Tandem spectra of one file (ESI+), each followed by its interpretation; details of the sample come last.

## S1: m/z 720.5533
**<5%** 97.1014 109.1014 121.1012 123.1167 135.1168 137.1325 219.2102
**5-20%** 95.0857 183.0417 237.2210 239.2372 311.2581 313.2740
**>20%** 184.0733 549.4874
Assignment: Lipid: PC 31:0 (C39H78NO8P, [M+H]+). RT 2755 s.

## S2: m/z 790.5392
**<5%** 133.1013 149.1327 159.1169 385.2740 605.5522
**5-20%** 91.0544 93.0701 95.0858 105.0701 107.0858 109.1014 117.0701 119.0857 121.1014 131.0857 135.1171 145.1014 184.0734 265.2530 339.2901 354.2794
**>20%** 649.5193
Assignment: Assigned ions: 339.2901 C21H39O3+, 265.2530 C18H33O+, 184.0734 C5H15NO4P+, 131.0857 C10H11+, 121.1014 C9H13+, 95.0858 C7H11+. Composition C45H77NO8P+; not identified further. Class: Glycerophospholipids. RT 3114 s.

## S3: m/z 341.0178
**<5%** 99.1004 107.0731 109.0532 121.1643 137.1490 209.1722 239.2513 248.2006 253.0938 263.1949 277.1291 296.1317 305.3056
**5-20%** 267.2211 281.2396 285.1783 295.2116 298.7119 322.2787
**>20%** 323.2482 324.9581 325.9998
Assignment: Unassigned. RT 2588 s.

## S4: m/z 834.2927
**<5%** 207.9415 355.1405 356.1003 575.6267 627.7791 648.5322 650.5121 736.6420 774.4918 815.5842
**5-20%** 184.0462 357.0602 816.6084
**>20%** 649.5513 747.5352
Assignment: Unassigned. RT 2588 s.

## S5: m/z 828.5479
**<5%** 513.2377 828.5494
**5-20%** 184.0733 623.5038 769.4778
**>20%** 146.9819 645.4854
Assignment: C46H80NNaO8P+; most likely C46H80NO8P as [M+Na]+. No structure assigned. Class: Glycerophospholipids. RT 3063 s.

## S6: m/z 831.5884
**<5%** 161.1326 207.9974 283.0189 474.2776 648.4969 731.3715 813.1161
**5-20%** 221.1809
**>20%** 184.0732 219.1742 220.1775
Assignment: Unassigned. RT 2482 s.

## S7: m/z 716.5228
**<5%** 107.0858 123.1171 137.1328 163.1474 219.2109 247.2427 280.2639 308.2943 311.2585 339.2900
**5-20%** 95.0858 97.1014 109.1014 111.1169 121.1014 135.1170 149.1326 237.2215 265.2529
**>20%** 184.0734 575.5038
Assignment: Fragments: 575.5038 C37H67O4+, 237.2215 C16H29O+, 184.0734 C5H15NO4P+, 135.1170 C10H15+, 121.1014 C9H13+, 95.0858 C7H11+. Composition C39H75NO8P+; not identified further. Class: Glycerophospholipids. RT 3123 s.

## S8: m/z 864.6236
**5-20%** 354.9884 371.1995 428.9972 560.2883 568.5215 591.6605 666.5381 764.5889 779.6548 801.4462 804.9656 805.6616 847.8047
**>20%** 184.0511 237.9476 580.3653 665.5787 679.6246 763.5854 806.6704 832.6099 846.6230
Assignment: No confident match or formula. RT 2959 s.

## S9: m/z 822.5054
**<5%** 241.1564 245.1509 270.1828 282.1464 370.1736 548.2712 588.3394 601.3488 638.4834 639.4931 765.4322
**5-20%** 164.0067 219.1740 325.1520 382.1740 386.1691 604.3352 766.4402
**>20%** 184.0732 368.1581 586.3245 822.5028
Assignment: Main product ions: 282.1464 C11H25NO5P+, 270.1828 C11H29NO4P+, 241.1564 C10H26O4P+, 219.1740 C15H23O+, 184.0732 C5H15NO4P+. Lipid: PC 40:12 (C48H72NO8P, [M+H]+). RT 2332 s.

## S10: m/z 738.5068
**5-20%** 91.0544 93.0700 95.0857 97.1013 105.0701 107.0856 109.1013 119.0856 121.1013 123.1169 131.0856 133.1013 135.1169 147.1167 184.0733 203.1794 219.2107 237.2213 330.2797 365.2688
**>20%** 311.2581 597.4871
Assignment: Composition C41H73NO8P+; not identified further. Class: Glycerophospholipids. RT 2885 s.

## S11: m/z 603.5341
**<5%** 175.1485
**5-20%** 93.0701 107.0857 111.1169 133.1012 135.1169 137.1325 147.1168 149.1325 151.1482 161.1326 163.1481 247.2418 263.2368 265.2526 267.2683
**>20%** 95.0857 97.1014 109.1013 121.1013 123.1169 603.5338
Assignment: Main product ions: 109.1013 C8H13+, 95.0857 C7H11+. C39H71O4+; most likely C39H72O5 as [M+H-H2O]+. No structure assigned. Class: Glycerolipids. RT 2932 s.

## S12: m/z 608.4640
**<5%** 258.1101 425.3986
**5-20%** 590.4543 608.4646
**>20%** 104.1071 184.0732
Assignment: Peaks explained: 590.4543 C32H65NO6P+, 184.0732 C5H15NO4P+, 104.1071 C5H14NO+. Lipid: LPC 24:0 (C32H66NO7P, [M+H]+). The spectrum gives chain length, not branching or attachment site. RT 2674 s.

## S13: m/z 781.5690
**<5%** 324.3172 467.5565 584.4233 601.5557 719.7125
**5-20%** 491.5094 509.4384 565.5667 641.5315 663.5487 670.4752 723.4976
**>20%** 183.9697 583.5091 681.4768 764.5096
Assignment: Unknown. RT 2789 s.

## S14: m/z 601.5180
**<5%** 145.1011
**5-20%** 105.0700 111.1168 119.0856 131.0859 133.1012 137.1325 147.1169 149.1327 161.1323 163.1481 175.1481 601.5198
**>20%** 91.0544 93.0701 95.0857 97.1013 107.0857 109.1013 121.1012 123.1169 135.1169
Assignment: Fragments: 109.1013 C8H13+, 95.0857 C7H11+. C39H69O4+; most likely C39H70O5 as [M+H-H2O]+. No structure assigned. Class: Glycerolipids. RT 2598 s.

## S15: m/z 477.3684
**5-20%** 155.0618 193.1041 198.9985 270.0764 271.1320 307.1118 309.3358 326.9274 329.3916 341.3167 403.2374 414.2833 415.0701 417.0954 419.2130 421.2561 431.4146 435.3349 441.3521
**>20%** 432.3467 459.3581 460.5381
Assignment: Assigned ions: 459.3581 C28H47N2O3+, 432.3467 C27H46NO3+, 341.3167 C20H41N2O2+. Composition C28H49N2O4+; not identified further. RT 2076 s.

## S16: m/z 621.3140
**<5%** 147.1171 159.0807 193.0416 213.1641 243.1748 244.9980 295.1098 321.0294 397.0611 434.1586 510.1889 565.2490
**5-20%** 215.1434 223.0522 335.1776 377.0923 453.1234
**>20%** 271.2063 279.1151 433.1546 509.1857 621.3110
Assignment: Assigned ions: 509.1857 C25H35O7P2+, 433.1546 C19H31O7P2+, 279.1151 C15H20O3P+. C33H51O7P2+; most likely C33H50O7P2 as [M+H]+. No structure assigned. Class: Benzene and substituted derivatives. RT 2008 s.
Chance of each structure for C33H50O7P2 [M+H]+: CC(C)(C)c1ccc(OP2OCC3(CO2)COP(=O)(Oc2ccc(C(C)(C)C)cc2C(C)(C)C)OC3)c(C(C)(C)C)c1 (0.30); CC(C)(C)c1ccc(OP2(=O)OCC3(CO2)COP(=O)(c2ccc(C(C)(C)C)cc2C(C)(C)C)OC3)c(C(C)(C)C)c1 (in silico) (0.04); other (0.66)

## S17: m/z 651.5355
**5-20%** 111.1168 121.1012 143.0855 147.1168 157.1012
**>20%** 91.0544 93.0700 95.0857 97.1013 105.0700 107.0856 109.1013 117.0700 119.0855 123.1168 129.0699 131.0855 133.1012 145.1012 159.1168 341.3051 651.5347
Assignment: C43H71O4+; most likely C43H72O5 as [M+H-H2O]+. No structure assigned. Class: Glycerolipids. RT 2919 s.

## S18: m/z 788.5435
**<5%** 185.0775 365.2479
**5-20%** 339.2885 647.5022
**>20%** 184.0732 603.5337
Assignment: Fragments: 647.5022 C36H72O7P+, 603.5337 C39H71O4+, 184.0732 C5H15NO4P+. C42H79NO10P+; most likely C42H78NO10P as [M+H]+. No structure assigned. Class: Glycerophospholipids. RT 2226 s.

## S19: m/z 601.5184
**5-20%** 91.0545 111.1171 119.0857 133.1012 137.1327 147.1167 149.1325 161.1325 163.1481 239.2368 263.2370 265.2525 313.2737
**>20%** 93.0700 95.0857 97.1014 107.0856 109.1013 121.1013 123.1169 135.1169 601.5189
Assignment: Peaks explained: 121.1013 C9H13+, 109.1013 C8H13+, 95.0857 C7H11+. C39H69O4+; most likely C39H70O5 as [M+H-H2O]+. No structure assigned. Class: Glycerolipids. RT 2719 s.

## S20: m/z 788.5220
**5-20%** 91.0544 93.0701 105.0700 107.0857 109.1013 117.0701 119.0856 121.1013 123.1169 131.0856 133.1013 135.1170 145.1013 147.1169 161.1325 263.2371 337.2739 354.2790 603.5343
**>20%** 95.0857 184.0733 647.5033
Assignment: Fragment formulas: 184.0733 C5H15NO4P+, 95.0857 C7H11+. Composition C45H75NO8P+; not identified further. Class: Glycerophospholipids. RT 2906 s.

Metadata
Source: Mus musculus
MS platform: LTQ Orbitrap Velos Pro
Preparation in this study: Lung homogenized in ammonium bicarbonate; MPLEx chloroform/methanol extraction, lipid (organic) phase analysed by LC-MS/MS on LTQ Orbitrap Velos Pro, positive mode.
Method: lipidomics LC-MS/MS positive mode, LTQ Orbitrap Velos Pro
Time: 1 days
Material: lung
Project: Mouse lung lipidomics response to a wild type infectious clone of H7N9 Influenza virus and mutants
Keywords: omics, lipidomics, H7N9
